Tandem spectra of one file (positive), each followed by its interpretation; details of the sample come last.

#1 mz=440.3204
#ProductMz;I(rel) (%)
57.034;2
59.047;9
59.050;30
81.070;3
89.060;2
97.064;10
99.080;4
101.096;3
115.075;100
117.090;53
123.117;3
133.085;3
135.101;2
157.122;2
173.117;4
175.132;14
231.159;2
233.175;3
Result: Likely formula C21H42O8 ([M+NH4]+, ion C21H46NO8+). Class: Organooxygen compounds. It comes off at 6.7 min.
Ranked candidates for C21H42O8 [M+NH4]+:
  CC(O)COC(C)COC(C)COC(C)COC(C)COC(C)COCC1CO1 (in silico) (0.13)
  none of these (0.87)
Peak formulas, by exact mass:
  59.050: C3H7O+
  97.064: C6H9O+
  115.075: C6H11O2+
  117.090: C6H13O2+
  173.117: C9H17O3+
  175.132: C9H19O3+

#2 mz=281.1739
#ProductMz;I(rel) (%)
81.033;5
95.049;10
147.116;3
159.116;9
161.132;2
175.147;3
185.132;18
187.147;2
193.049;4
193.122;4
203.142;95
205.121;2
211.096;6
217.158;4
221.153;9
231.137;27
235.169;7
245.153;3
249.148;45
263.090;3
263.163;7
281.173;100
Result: Likely formula C16H24O4 ([M+H]+, ion C16H25O4+). It comes off at 6.7 min.
Peak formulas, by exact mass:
  81.033: C5H5O+
  95.049: C6H7O+ (C10H18O3 lost)
  159.116: C12H15+ (C4H10O4 lost)
  185.132: C14H17+ (C2H8O4 lost)
  203.142: C14H19O+ (C2H6O3 lost)
  211.096: C11H15O4+ (C5H10 lost)
  217.158: C15H21O+ (CH2O2 + H2O lost)
  221.153: C14H21O2+ (C2H4O2 lost)
  231.137: C15H19O2+ (CH6O2 lost)
  235.169: C15H23O2+ (CH2O2 lost)
  249.148: C15H21O3+ (CH4O lost)
  263.163: C16H23O3+ (H2O lost)
  281.173: C16H25O4+ (precursor)

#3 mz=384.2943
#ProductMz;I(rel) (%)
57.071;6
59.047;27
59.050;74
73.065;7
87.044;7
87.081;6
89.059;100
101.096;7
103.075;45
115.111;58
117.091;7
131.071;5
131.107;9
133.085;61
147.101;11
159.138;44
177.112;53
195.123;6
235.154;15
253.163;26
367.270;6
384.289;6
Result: Likely formula C18H38O7 ([M+NH4]+, ion C18H42NO7+). Class: Organooxygen compounds. It comes off at 6.7 min.
Peak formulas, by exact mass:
  57.071: C4H9+
  59.050: C3H7O+
  73.065: C4H9O+
  87.044: C4H7O2+
  87.081: C5H11O+
  89.059: C4H9O2+
  101.096: C6H13O+
  103.075: C5H11O2+
  115.111: C7H15O+
  117.091: C6H13O2+
  131.071: C6H11O3+
  131.107: C7H15O2+
  133.085: C6H13O3+
  147.101: C7H15O3+
  159.138: C9H19O2+
  177.112: C8H17O4+
  253.163: C11H25O6+ (C7H17NO lost)
  384.289: C18H42NO7+ (precursor)

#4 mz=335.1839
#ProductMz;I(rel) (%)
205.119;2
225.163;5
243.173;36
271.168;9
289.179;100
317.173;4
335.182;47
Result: Likely formula C19H26O5 ([M+H]+, ion C19H27O5+). It comes off at 6.7 min.
Peak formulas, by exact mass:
  225.163: C17H21+ (C2H6O5 lost)
  243.173: C17H23O+ (C2H4O4 lost)
  271.168: C18H23O2+ (CH2O2 + H2O lost)
  289.179: C18H25O3+ (CH2O2 lost)
  335.182: C19H27O5+ (precursor)

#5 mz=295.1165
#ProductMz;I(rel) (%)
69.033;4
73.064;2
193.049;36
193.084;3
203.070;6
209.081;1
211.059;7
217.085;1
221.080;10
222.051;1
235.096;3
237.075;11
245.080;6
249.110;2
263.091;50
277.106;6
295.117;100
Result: Likely formula C15H18O6 ([M+H]+, ion C15H19O6+). It comes off at 6.8 min.
Ranked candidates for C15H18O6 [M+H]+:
  Erinaceolactone G, COC(=O)CC(C)Cc1c(OC)cc2c(c1O)COC2=O (0.18)
  COc1cc(O)c2c(c1)C1OC(C)(OC)CC1(O)CC2=O (0.03)
  none of these (0.79)
Peak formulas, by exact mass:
  69.033: C4H5O+
  193.049: C10H9O4+ (C5H10O2 lost)
  203.070: C12H11O3+ (C3H8O3 lost)
  211.059: C10H11O5+ (C5H8O lost)
  221.080: C12H13O4+ (C3H6O2 lost)
  235.096: C13H15O4+ (C2H4O2 lost)
  237.075: C12H13O5+ (C3H6O lost)
  245.080: C14H13O4+ (CH6O2 lost)
  263.091: C14H15O5+ (CH4O lost)
  277.106: C15H17O5+ (H2O lost)
  295.117: C15H19O6+ (precursor)

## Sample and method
Source given for the study: environmental samples
Acquired on: LTQ Orbitrap Elite
Material: sea spray aerosol on filter
Data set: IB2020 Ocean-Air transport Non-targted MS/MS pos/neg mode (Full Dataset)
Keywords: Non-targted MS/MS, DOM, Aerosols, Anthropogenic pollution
